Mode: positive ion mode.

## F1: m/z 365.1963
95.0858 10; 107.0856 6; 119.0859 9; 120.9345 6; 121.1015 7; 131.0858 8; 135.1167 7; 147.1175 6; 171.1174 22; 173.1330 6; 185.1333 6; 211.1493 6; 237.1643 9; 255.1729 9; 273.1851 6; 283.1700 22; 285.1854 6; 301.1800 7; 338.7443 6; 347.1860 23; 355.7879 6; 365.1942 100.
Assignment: Likely formula C20H28O6 ([M+H]+, ion C20H29O6+). Estimated probability 0.91. tR 4.4 min.
Peak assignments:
m/z 365.1942 precursor
m/z 347.1860 C20H27O5+ loss of H2O
m/z 301.1800 C19H25O3+ loss of CH2O2 + H2O
m/z 285.1854 C19H25O2+ loss of CH4O4
m/z 283.1700 C19H23O2+ loss of CH6O4
m/z 273.1851 C18H25O2+ loss of C2H4O4
m/z 237.1643 C18H21+
m/z 211.1493 C16H19+
m/z 185.1333 C14H17+
m/z 173.1330 C13H17+
m/z 171.1174 C13H15+
m/z 147.1175 C11H15+
m/z 135.1167 C10H15+
m/z 131.0858 C10H11+
m/z 121.1015 C9H13+
m/z 119.0859 C9H11+
m/z 107.0856 C8H11+
m/z 95.0858 C7H11+

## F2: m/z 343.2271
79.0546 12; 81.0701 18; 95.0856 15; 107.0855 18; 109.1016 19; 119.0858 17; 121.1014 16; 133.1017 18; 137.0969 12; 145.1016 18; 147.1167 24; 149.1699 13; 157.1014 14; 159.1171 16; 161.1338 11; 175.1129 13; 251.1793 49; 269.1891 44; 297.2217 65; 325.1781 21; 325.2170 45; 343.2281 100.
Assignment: The ion is C22H31O3+. Estimated probability 0.99. tR 4.3 min.
Peak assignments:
m/z 343.2281 precursor
m/z 325.2170 C22H29O2+ loss of H2O
m/z 297.2217 C21H29O+ loss of CH2O2
m/z 251.1793 C19H23+ loss of C3H8O3
m/z 175.1129 C12H15O+
m/z 159.1171 C12H15+
m/z 157.1014 C12H13+
m/z 147.1167 C11H15+
m/z 145.1016 C11H13+
m/z 137.0969 C9H13O+
m/z 133.1017 C10H13+
m/z 121.1014 C9H13+
m/z 119.0858 C9H11+
m/z 109.1016 C8H13+
m/z 107.0855 C8H11+
m/z 95.0856 C7H11+
m/z 81.0701 C6H9+
m/z 79.0546 C6H7+

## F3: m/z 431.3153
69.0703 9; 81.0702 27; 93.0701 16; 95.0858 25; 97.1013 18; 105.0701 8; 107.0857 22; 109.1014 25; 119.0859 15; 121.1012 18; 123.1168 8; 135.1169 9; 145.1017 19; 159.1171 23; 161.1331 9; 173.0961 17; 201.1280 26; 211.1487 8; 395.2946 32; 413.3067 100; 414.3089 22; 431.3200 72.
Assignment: Level 3: related to the [M+H-H2O]+ ion of Deoxycholic acid, CC(CCC(=O)O)C1CCC2C3CCC4CC(O)CCC4(C)C3CC(O)C12C, with +C3H4O (+56.0262 Da). That gives C27H43O4+. The scaffold is a hypothesis. tR 5.1 min.
Peak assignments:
m/z 431.3200 precursor
m/z 413.3067 C27H41O3+ loss of H2O
m/z 395.2946 C27H39O2+ loss of 2 H2O
m/z 211.1487 C16H19+
m/z 201.1280 C14H17O+
m/z 161.1331 C12H17+
m/z 159.1171 C12H15+
m/z 145.1017 C11H13+
m/z 135.1169 C10H15+
m/z 123.1168 C9H15+
m/z 121.1012 C9H13+
m/z 119.0859 C9H11+
m/z 109.1014 C8H13+
m/z 107.0857 C8H11+
m/z 105.0701 C8H9+
m/z 95.0858 C7H11+
m/z 93.0701 C7H9+
m/z 81.0702 C6H9+
m/z 69.0703 C5H9+

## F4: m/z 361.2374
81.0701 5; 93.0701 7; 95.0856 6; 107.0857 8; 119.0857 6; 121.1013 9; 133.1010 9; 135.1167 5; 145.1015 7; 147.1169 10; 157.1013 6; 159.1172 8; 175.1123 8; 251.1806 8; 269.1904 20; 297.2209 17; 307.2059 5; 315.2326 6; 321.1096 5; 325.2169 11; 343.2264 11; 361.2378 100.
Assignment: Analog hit: a known compound | CC1(C(=O)O)CCCC2(C)C1CCC13CC(CCC21)C1(CO)OC31 | [M+H-H2O]+ | delta +44.0262 | +C2H4O. Ion formula C22H33O4+. The scaffold is a hypothesis. tR 4.3 min.
Peak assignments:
m/z 361.2378 precursor
m/z 343.2264 C22H31O3+ loss of H2O
m/z 325.2169 C22H29O2+ loss of 2 H2O
m/z 315.2326 C21H31O2+ loss of CH2O2
m/z 297.2209 C21H29O+ loss of CH2O2 + H2O
m/z 269.1904 C19H25O+ loss of C3H8O3
m/z 175.1123 C12H15O+
m/z 159.1172 C12H15+
m/z 157.1013 C12H13+
m/z 147.1169 C11H15+
m/z 145.1015 C11H13+
m/z 135.1167 C10H15+
m/z 133.1010 C10H13+
m/z 121.1013 C9H13+
m/z 119.0857 C9H11+
m/z 107.0857 C8H11+
m/z 95.0856 C7H11+
m/z 93.0701 C7H9+
m/z 81.0701 C6H9+

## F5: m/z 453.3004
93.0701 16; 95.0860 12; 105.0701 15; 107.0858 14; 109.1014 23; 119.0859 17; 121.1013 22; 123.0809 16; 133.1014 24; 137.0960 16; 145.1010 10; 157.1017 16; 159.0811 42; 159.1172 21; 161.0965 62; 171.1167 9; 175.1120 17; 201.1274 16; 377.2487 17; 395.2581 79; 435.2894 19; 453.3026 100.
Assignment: The ion is C29H41O4+. Estimated probability 0.91. tR 4.3 min.
Peak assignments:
m/z 453.3026 precursor
m/z 435.2894 C29H39O3+ loss of H2O
m/z 395.2581 C26H35O3+ loss of C3H6O
m/z 377.2487 C26H33O2+ loss of C3H8O2
m/z 201.1274 C14H17O+
m/z 175.1120 C12H15O+
m/z 171.1167 C13H15+
m/z 161.0965 C11H13O+
m/z 159.1172 C12H15+
m/z 159.0811 C11H11O+
m/z 157.1017 C12H13+
m/z 145.1010 C11H13+
m/z 137.0960 C9H13O+
m/z 133.1014 C10H13+
m/z 123.0809 C8H11O+
m/z 121.1013 C9H13+
m/z 119.0859 C9H11+
m/z 109.1014 C8H13+
m/z 107.0858 C8H11+
m/z 105.0701 C8H9+
m/z 95.0860 C7H11+
m/z 93.0701 C7H9+

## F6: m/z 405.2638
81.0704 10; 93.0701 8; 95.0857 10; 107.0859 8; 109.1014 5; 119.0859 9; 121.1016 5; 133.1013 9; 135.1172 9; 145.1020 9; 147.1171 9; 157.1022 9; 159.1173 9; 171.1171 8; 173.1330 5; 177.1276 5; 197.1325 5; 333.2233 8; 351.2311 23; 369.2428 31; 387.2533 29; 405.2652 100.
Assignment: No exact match. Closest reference: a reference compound, CC(CCC(=O)O)C1CCC2C3C(=O)CC4CC(=O)CCC4(C)C3CCC12C ([M+H]+ 389.2686), shifted by +15.9949 (+O). Formula C24H36O5, [M+H]+. The scaffold is a hypothesis. tR 4.4 min.
Peak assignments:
m/z 405.2652 precursor
m/z 387.2533 C24H35O4+ loss of H2O
m/z 369.2428 C24H33O3+ loss of 2 H2O
m/z 197.1325 C15H17+
m/z 177.1276 C12H17O+
m/z 173.1330 C13H17+
m/z 171.1171 C13H15+
m/z 159.1173 C12H15+
m/z 157.1022 C12H13+
m/z 147.1171 C11H15+
m/z 145.1020 C11H13+
m/z 135.1172 C10H15+
m/z 133.1013 C10H13+
m/z 121.1016 C9H13+
m/z 119.0859 C9H11+
m/z 109.1014 C8H13+
m/z 107.0859 C8H11+
m/z 95.0857 C7H11+
m/z 93.0701 C7H9+
m/z 81.0704 C6H9+

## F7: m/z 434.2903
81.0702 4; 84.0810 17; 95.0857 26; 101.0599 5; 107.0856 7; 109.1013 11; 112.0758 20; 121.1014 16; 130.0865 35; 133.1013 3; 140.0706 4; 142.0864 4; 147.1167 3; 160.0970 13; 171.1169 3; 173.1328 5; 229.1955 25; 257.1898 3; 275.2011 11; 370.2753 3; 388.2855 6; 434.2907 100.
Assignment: The ion is C25H40NO5+. Estimated probability 0.99. tR 4.3 min.
Peak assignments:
m/z 434.2907 precursor
m/z 388.2855 C24H38NO3+ loss of CH2O2
m/z 370.2753 C24H36NO2+ loss of CH2O2 + H2O
m/z 275.2011 C18H27O2+
m/z 257.1898 C18H25O+
m/z 229.1955 C17H25+
m/z 173.1328 C13H17+
m/z 171.1169 C13H15+
m/z 160.0970 C7H14NO3+
m/z 147.1167 C11H15+
m/z 142.0864 C7H12NO2+
m/z 140.0706 C7H10NO2+
m/z 133.1013 C10H13+
m/z 130.0865 C6H12NO2+
m/z 121.1014 C9H13+
m/z 112.0758 C6H10NO+
m/z 109.1013 C8H13+
m/z 107.0856 C8H11+
m/z 101.0599 C5H9O2+
m/z 95.0857 C7H11+
m/z 84.0810 C5H10N+
m/z 81.0702 C6H9+

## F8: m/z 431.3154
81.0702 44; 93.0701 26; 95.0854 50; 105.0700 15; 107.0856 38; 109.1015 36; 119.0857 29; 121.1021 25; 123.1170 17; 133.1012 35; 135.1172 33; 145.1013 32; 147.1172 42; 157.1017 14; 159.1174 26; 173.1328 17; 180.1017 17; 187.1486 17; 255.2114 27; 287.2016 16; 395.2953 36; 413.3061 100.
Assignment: No confident match or formula. tR 4.6 min.

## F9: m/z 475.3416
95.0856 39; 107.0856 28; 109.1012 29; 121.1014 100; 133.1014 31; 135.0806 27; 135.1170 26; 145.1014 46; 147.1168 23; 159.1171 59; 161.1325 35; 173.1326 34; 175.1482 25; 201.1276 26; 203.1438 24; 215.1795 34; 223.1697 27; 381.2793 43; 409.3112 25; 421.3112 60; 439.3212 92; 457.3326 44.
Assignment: The ion is C29H47O5+. Estimated probability 1.00. tR 4.2 min.
Peak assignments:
m/z 457.3326 C29H45O4+ loss of H2O
m/z 439.3212 C29H43O3+ loss of 2 H2O
m/z 421.3112 C29H41O2+ loss of 3 H2O
m/z 409.3112 C28H41O2+ loss of CH6O3
m/z 381.2793 C26H37O2+ loss of C3H10O3
m/z 223.1697 C14H23O2+
m/z 215.1795 C16H23+
m/z 203.1438 C14H19O+
m/z 201.1276 C14H17O+
m/z 175.1482 C13H19+
m/z 173.1326 C13H17+
m/z 161.1325 C12H17+
m/z 159.1171 C12H15+
m/z 147.1168 C11H15+
m/z 145.1014 C11H13+
m/z 135.1170 C10H15+
m/z 135.0806 C9H11O+
m/z 133.1014 C10H13+
m/z 121.1014 C9H13+
m/z 109.1012 C8H13+
m/z 107.0856 C8H11+
m/z 95.0856 C7H11+

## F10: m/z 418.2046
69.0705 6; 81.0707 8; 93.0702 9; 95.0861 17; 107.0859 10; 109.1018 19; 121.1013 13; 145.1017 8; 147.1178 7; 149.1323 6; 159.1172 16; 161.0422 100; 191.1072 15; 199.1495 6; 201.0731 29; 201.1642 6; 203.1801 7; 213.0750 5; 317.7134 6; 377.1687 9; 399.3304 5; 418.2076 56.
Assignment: The ion is C23H32NO4S+. Estimated probability 0.92. tR 4.6 min.
Peak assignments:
m/z 418.2076 precursor
m/z 203.1801 C15H23+
m/z 201.1642 C15H21+
m/z 201.0731 C13H13S+
m/z 191.1072 C12H15O2+
m/z 161.0422 C10H9S+
m/z 159.1172 C12H15+
m/z 149.1323 C11H17+
m/z 147.1178 C11H15+
m/z 145.1017 C11H13+
m/z 121.1013 C9H13+
m/z 109.1018 C8H13+
m/z 107.0859 C8H11+
m/z 95.0861 C7H11+
m/z 93.0702 C7H9+
m/z 81.0707 C6H9+
m/z 69.0705 C5H9+

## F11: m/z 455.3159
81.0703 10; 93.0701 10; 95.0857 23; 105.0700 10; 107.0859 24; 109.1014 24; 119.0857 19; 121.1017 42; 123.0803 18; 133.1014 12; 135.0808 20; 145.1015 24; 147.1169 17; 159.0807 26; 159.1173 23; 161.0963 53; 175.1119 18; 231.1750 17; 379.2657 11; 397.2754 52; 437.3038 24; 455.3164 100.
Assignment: The ion is C29H43O4+. Estimated probability 0.99. tR 4.1 min.
Peak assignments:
m/z 455.3164 precursor
m/z 437.3038 C29H41O3+ loss of H2O
m/z 397.2754 C26H37O3+ loss of C3H6O
m/z 231.1750 C16H23O+
m/z 175.1119 C12H15O+
m/z 161.0963 C11H13O+
m/z 159.1173 C12H15+
m/z 159.0807 C11H11O+
m/z 147.1169 C11H15+
m/z 145.1015 C11H13+
m/z 135.0808 C9H11O+
m/z 133.1014 C10H13+
m/z 123.0803 C8H11O+
m/z 121.1017 C9H13+
m/z 119.0857 C9H11+
m/z 109.1014 C8H13+
m/z 107.0859 C8H11+
m/z 105.0700 C8H9+
m/z 95.0857 C7H11+
m/z 93.0701 C7H9+
m/z 81.0703 C6H9+

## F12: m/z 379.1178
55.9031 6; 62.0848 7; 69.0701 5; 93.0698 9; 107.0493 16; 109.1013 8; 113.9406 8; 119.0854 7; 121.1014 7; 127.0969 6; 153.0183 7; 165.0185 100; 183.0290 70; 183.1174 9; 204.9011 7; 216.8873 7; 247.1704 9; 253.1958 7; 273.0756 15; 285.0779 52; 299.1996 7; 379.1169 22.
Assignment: Likely formula C22H18O6 ([M+H]+, ion C22H19O6+). Class: Diarylheptanoids. Estimated probability 0.94. tR 4.9 min.
Peak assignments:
m/z 379.1169 precursor
m/z 273.0756 C15H13O5+
m/z 183.1174 C14H15+
m/z 183.0290 C8H7O5+
m/z 165.0185 C8H5O4+
m/z 153.0183 C7H5O4+
m/z 119.0854 C9H11+
m/z 107.0493 C7H7O+
m/z 93.0698 C7H9+
m/z 69.0701 C5H9+
Chance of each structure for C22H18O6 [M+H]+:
Phelligrin A, O=C1CC(c2ccc(O)cc2)Oc2cc(O)c(Cc3ccccc3O)c(O)c21 0.13
O=C1CC(c2ccc(O)cc2)Oc2c(Cc3ccccc3O)c(O)cc(O)c21 (in silico) 0.04
none of these 0.83

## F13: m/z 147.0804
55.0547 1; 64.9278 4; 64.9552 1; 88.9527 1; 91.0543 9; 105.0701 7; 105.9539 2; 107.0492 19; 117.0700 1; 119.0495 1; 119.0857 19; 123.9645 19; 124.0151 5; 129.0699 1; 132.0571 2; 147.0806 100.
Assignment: The ion is C10H11O+. Estimated probability 1.00. tR 4.6 min.
Peak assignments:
m/z 147.0806 precursor
m/z 132.0571 C9H8O+•
m/z 119.0857 C9H11+ loss of CO
m/z 119.0495 C8H7O+ loss of C2H4
m/z 117.0700 C9H9+ loss of CH2O
m/z 107.0492 C7H7O+ loss of C3H4
m/z 105.0701 C8H9+ loss of C2H2O
m/z 91.0543 C7H7+ loss of C3H4O
Chance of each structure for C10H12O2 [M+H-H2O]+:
4-Isopropylbenzoic acid, CC(C)c1ccc(C(=O)O)cc1 0.05
Thymoquinone, CC1=CC(=O)C(C(C)C)=CC1=O 0.03
2,4,6-trimethylbenzoic acid, Cc1cc(C)c(C(=O)O)c(C)c1 0.03
none of these 0.89

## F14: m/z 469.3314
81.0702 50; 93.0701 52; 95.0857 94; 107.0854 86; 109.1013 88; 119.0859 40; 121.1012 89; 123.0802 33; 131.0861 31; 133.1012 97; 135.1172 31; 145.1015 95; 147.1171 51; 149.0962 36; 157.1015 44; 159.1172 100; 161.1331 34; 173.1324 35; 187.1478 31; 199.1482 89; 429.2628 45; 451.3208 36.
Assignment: Likely formula C30H44O4 ([M+H]+, ion C30H45O4+). Class: Prenol lipids. Estimated probability 0.79. tR 5.0 min.
Peak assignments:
m/z 451.3208 C30H43O3+ loss of H2O
m/z 199.1482 C15H19+
m/z 187.1478 C14H19+
m/z 173.1324 C13H17+
m/z 161.1331 C12H17+
m/z 159.1172 C12H15+
m/z 157.1015 C12H13+
m/z 149.0962 C10H13O+
m/z 147.1171 C11H15+
m/z 145.1015 C11H13+
m/z 135.1172 C10H15+
m/z 133.1012 C10H13+
m/z 131.0861 C10H11+
m/z 123.0802 C8H11O+
m/z 121.1012 C9H13+
m/z 119.0859 C9H11+
m/z 109.1013 C8H13+
m/z 107.0854 C8H11+
m/z 95.0857 C7H11+
m/z 93.0701 C7H9+
m/z 81.0702 C6H9+

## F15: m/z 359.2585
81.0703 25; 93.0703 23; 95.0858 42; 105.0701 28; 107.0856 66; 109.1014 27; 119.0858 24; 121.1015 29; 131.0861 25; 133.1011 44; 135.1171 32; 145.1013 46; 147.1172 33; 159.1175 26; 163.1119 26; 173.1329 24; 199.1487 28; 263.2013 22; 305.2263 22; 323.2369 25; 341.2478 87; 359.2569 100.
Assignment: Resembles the [M+H-2H2O]+ spectrum of Muricholic acid (CC(CCC(=O)O)C1CCC2C3C(O)C(O)C4CC(O)CCC4(C)C3CCC12C, m/z 373.2737); the precursor differs by -CH2. That gives C23H35O3+. Treat the relationship as a lead only. tR 4.8 min.
Peak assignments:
m/z 359.2569 precursor
m/z 341.2478 C23H33O2+ loss of H2O
m/z 323.2369 C23H31O+ loss of 2 H2O
m/z 305.2263 C23H29+ loss of 3 H2O
m/z 199.1487 C15H19+
m/z 173.1329 C13H17+
m/z 163.1119 C11H15O+
m/z 159.1175 C12H15+
m/z 147.1172 C11H15+
m/z 145.1013 C11H13+
m/z 135.1171 C10H15+
m/z 133.1011 C10H13+
m/z 131.0861 C10H11+
m/z 121.1015 C9H13+
m/z 119.0858 C9H11+
m/z 109.1014 C8H13+
m/z 107.0856 C8H11+
m/z 105.0701 C8H9+
m/z 95.0858 C7H11+
m/z 93.0703 C7H9+
m/z 81.0703 C6H9+

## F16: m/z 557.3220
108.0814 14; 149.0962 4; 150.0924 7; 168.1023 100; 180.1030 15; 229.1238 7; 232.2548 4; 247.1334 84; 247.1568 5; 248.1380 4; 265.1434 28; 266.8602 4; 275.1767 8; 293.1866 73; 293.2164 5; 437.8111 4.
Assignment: Unknown. tR 4.8 min.

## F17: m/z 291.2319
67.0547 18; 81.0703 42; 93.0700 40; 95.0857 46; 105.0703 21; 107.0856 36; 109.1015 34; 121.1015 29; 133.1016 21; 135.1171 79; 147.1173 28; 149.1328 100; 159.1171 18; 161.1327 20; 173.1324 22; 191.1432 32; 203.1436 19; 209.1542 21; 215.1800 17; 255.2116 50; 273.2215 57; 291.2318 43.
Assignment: Likely formula C19H30O2 ([M+H]+, ion C19H31O2+). Estimated probability 0.72. tR 4.9 min.
Peak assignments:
m/z 291.2318 precursor
m/z 273.2215 C19H29O+ loss of H2O
m/z 255.2116 C19H27+ loss of 2 H2O
m/z 215.1800 C16H23+ loss of C3H8O2
m/z 209.1542 C13H21O2+ loss of C6H10
m/z 203.1436 C14H19O+ loss of C5H12O
m/z 191.1432 C13H19O+
m/z 173.1324 C13H17+
m/z 161.1327 C12H17+
m/z 159.1171 C12H15+
m/z 149.1328 C11H17+
m/z 147.1173 C11H15+
m/z 135.1171 C10H15+
m/z 133.1016 C10H13+
m/z 121.1015 C9H13+
m/z 109.1015 C8H13+
m/z 107.0856 C8H11+
m/z 105.0703 C8H9+
m/z 95.0857 C7H11+
m/z 93.0700 C7H9+
m/z 81.0703 C6H9+
m/z 67.0547 C5H7+
Chance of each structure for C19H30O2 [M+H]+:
androst-5-en-3beta,17beta-diol, CC12CCC(O)CC1=CCC1C2CCC2(C)C(O)CCC12 0.11
none of these 0.89

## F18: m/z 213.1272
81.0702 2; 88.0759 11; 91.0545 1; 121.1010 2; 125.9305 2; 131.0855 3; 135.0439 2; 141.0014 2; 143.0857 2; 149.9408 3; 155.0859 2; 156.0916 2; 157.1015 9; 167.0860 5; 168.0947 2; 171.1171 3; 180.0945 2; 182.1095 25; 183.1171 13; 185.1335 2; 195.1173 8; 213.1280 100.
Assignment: The ion is C15H17O+. Estimated probability 0.96. tR 4.6 min.
Peak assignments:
m/z 213.1280 precursor
m/z 195.1173 C15H15+ loss of H2O
m/z 185.1335 C14H17+ loss of CO
m/z 183.1171 C14H15+ loss of CH2O
m/z 182.1095 C14H14+•
m/z 171.1171 C13H15+ loss of C2H2O
m/z 167.0860 C13H11+ loss of C2H6O
m/z 157.1015 C12H13+ loss of C3H4O
m/z 155.0859 C12H11+ loss of C3H6O
m/z 143.0857 C11H11+ loss of C4H6O
m/z 131.0855 C10H11+ loss of C5H6O
m/z 121.1010 C9H13+ loss of C6H4O
m/z 91.0545 C7H7+
m/z 81.0702 C6H9+

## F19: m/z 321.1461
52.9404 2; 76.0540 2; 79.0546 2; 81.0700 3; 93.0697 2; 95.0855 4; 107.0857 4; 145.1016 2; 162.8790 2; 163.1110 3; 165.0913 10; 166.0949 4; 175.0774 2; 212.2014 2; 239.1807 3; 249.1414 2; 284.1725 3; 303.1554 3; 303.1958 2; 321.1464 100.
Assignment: The ion is C19H22NaO3+. This ion alone may not settle the call. Estimated probability 0.97. tR 4.9 min.
Peak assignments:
m/z 321.1464 precursor
m/z 165.0913 C10H13O2+
m/z 163.1110 C11H15O+
m/z 145.1016 C11H13+
m/z 107.0857 C8H11+
m/z 95.0855 C7H11+
m/z 93.0697 C7H9+
m/z 81.0700 C6H9+
m/z 79.0546 C6H7+

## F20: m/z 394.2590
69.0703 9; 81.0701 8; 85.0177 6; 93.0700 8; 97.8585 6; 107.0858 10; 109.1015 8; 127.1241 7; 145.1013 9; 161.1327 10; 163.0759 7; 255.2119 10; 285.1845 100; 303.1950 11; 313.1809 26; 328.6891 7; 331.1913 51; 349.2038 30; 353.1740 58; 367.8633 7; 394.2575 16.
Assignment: Likely formula C22H32O5 ([M+NH4]+, ion C22H36NO5+). Estimated probability 0.96. tR 4.9 min.
Peak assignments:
m/z 394.2575 precursor
m/z 331.1913 C20H27O4+ loss of C2H9NO
m/z 313.1809 C20H25O3+ loss of C2H11NO2
m/z 303.1950 C19H27O3+ loss of C3H9NO2
m/z 285.1845 C19H25O2+
m/z 255.2119 C19H27+
m/z 163.0759 C10H11O2+
m/z 161.1327 C12H17+
m/z 145.1013 C11H13+
m/z 109.1015 C8H13+
m/z 107.0858 C8H11+
m/z 93.0700 C7H9+
m/z 81.0701 C6H9+
m/z 69.0703 C5H9+
Chance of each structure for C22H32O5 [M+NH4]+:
CCOC1C=C(CCC2(C)C(C)CCC3(C)C(C(=O)O)=CCCC32)C(=O)O1 0.07
CCOC1OC(=O)C2=C1C1(C)CCC3C(C)(C(=O)O)CCCC3(C)C1CC2 (in silico) 0.04
CCOC12CC3C(CCC4C(C)(C(=O)O)CCCC34C)C(C)C1=CC(=O)O2 (in silico) 0.03
none of these 0.86

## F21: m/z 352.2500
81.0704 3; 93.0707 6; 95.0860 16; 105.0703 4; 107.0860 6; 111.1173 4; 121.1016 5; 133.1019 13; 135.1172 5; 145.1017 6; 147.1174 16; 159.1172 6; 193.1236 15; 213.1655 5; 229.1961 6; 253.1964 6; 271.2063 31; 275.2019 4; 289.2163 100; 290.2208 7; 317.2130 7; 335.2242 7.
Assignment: Likely formula C20H30O4 ([M+NH4]+, ion C20H34NO4+). Estimated probability 0.96. tR 5.0 min.
Peak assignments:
m/z 317.2130 C20H29O3+ loss of H2O + NH3
m/z 289.2163 C19H29O2+ loss of CH5NO2
m/z 271.2063 C19H27O+ loss of CH7NO3
m/z 253.1964 C19H25+ loss of CH9NO4
m/z 229.1961 C17H25+
m/z 193.1236 C12H17O2+
m/z 159.1172 C12H15+
m/z 147.1174 C11H15+
m/z 145.1017 C11H13+
m/z 135.1172 C10H15+
m/z 133.1019 C10H13+
m/z 121.1016 C9H13+
m/z 111.1173 C8H15+
m/z 107.0860 C8H11+
m/z 95.0860 C7H11+
m/z 93.0707 C7H9+

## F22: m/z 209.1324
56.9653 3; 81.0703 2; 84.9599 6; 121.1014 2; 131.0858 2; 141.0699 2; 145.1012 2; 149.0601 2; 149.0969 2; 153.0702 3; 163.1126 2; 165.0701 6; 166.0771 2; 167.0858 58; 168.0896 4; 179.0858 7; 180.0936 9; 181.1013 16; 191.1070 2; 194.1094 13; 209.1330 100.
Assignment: The ion is C16H17+. Estimated probability 0.99. tR 4.1 min.
Peak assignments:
m/z 209.1330 precursor
m/z 194.1094 C15H14+•
m/z 181.1013 C14H13+ loss of C2H4
m/z 180.0936 C14H12+•
m/z 179.0858 C14H11+ loss of C2H6
m/z 167.0858 C13H11+ loss of C3H6
m/z 165.0701 C13H9+ loss of C3H8
m/z 153.0702 C12H9+ loss of C4H8
m/z 131.0858 C10H11+ loss of C6H6

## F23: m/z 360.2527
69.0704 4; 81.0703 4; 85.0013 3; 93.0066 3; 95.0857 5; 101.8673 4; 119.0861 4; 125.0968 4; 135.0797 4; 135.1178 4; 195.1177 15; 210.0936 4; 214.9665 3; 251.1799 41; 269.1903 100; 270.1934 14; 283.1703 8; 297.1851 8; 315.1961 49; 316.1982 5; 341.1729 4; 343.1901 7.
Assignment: The ion is C22H34NO3+. Estimated probability 1.00. tR 4.6 min.
Peak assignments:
m/z 315.1961 C20H27O3+ loss of C2H7N
m/z 297.1851 C20H25O2+ loss of C2H9NO
m/z 283.1703 C19H23O2+ loss of C3H11NO
m/z 269.1903 C19H25O+ loss of C3H9NO2
m/z 251.1799 C19H23+
m/z 195.1177 C15H15+
m/z 119.0861 C9H11+
m/z 95.0857 C7H11+
m/z 69.0704 C5H9+

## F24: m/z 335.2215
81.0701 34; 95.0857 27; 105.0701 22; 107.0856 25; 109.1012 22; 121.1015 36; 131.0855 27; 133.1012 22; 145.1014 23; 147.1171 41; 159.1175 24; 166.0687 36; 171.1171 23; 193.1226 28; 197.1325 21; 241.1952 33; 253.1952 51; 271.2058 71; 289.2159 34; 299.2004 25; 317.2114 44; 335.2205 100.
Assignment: The ion is C20H31O4+. Estimated probability 0.99. tR 4.1 min.
Peak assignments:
m/z 335.2205 precursor
m/z 317.2114 C20H29O3+ loss of H2O
m/z 299.2004 C20H27O2+ loss of 2 H2O
m/z 289.2159 C19H29O2+ loss of CH2O2
m/z 271.2058 C19H27O+ loss of CH2O2 + H2O
m/z 253.1952 C19H25+ loss of CH6O4
m/z 241.1952 C18H25+ loss of C2H6O4
m/z 193.1226 C12H17O2+
m/z 171.1171 C13H15+
m/z 159.1175 C12H15+
m/z 147.1171 C11H15+
m/z 145.1014 C11H13+
m/z 133.1012 C10H13+
m/z 131.0855 C10H11+
m/z 121.1015 C9H13+
m/z 109.1012 C8H13+
m/z 107.0856 C8H11+
m/z 105.0701 C8H9+
m/z 95.0857 C7H11+
m/z 81.0701 C6H9+
Chance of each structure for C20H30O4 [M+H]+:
CC1(C(=O)O)CCCC2(C)C3=CCC4CC3(CCC12)CC4(O)CO 0.06
CC1(C(=O)O)CCCC2(C)C3CCC4CC3(CCC12)CC4C(=O)O 0.04
none of these 0.90

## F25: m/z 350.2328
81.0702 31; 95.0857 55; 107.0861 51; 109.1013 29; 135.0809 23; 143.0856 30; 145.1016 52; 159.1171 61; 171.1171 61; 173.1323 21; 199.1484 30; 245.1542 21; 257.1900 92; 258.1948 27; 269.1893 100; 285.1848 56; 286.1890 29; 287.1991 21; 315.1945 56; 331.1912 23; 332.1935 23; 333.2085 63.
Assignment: Likely formula C20H28O4 ([M+NH4]+, ion C20H32NO4+). Estimated probability 0.99. tR 4.4 min.
Peak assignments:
m/z 315.1945 C20H27O3+ loss of H2O + NH3
m/z 285.1848 C19H25O2+ loss of CH7NO2
m/z 269.1893 C19H25O+ loss of CH7NO3
m/z 257.1900 C18H25O+ loss of C2H7NO3
m/z 245.1542 C16H21O2+
m/z 199.1484 C15H19+
m/z 173.1323 C13H17+
m/z 171.1171 C13H15+
m/z 159.1171 C12H15+
m/z 145.1016 C11H13+
m/z 143.0856 C11H11+
m/z 135.0809 C9H11O+
m/z 109.1013 C8H13+
m/z 107.0861 C8H11+
m/z 95.0857 C7H11+
m/z 81.0702 C6H9+
Chance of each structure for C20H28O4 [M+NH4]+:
Sordaricin, CC(C)C1=CC2CC3(C=O)C4CCC(C)C4CC2(CO)C13C(=O)O 0.16
none of these 0.84

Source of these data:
Sample origin: Rattus norvegicus
Mass spectrometer: Q Exactive
Preparation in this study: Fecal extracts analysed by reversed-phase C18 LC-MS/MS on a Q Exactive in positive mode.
Setting: chronic disruption of rhythms
Treatment: prebiotic diet
Material: feces
Dataset: ONR Primary - Rat - fecal
MassIVE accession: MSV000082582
